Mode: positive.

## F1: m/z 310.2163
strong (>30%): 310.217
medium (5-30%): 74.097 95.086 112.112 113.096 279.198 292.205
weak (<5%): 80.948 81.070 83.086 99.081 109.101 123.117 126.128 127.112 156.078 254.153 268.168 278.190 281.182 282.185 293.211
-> Main product ions: 113.096 C7H13O+, 112.112 C7H14N+, 95.086 C7H11+, 74.097 C4H12N+. Composition C21H28NO+; not identified further. (p = 0.98). It comes off at 3.2 min.

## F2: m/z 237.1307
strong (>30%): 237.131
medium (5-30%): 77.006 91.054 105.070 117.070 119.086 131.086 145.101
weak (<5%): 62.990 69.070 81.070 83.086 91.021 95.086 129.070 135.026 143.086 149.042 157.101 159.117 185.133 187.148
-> Composition C14H21OS+; not identified further. (p = 1.00). It comes off at 3.3 min.

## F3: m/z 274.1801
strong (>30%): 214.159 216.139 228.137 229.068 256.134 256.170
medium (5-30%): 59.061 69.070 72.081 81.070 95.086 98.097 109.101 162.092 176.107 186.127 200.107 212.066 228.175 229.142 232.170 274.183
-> Composition C17H24NO2+; not identified further. (p = 0.99). It comes off at 3.3 min.
Chance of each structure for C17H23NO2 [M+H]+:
- CC1CCC2C(C1)Nc1c(C(=O)O)cccc1C2(C)C (0.18)
- CC12CC=C3C4=C(CCC3C1CCC2O)NCCC4=O (0.04)
- not listed (0.78)

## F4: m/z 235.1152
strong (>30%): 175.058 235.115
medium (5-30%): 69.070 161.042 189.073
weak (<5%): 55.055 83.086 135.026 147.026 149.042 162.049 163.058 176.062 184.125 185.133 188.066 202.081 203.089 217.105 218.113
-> Composition C14H19OS+; not identified further. (p = 0.99). It comes off at 3.3 min.

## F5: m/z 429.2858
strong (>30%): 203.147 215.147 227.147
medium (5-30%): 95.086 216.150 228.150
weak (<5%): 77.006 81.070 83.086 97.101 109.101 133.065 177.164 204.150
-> Unknown. It comes off at 3.4 min.

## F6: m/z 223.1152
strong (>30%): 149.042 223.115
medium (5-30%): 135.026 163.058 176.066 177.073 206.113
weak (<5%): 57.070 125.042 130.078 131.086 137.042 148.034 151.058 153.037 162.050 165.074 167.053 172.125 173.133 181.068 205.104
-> Composition C13H19OS+; not identified further. (p = 0.99). It comes off at 3.4 min.

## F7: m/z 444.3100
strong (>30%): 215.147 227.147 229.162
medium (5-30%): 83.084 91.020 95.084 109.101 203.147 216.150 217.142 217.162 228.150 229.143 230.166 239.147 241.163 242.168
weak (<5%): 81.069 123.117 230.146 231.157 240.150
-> No confident match or formula. It comes off at 3.4 min.

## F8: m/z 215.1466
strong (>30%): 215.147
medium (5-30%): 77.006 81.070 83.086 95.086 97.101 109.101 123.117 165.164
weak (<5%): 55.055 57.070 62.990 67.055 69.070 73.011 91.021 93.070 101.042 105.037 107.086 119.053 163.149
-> Ion C12H23OS+, likely [M+H]+ of C12H22OS; structure open. (p = 0.90). It comes off at 3.4 min.

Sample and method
Source given for the study: environmental samples
Instrument: Q Exactive
Preparation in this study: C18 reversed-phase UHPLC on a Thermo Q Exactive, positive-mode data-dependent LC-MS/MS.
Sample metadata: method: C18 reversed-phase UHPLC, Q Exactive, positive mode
Data set: EMP 500 Metabolomics
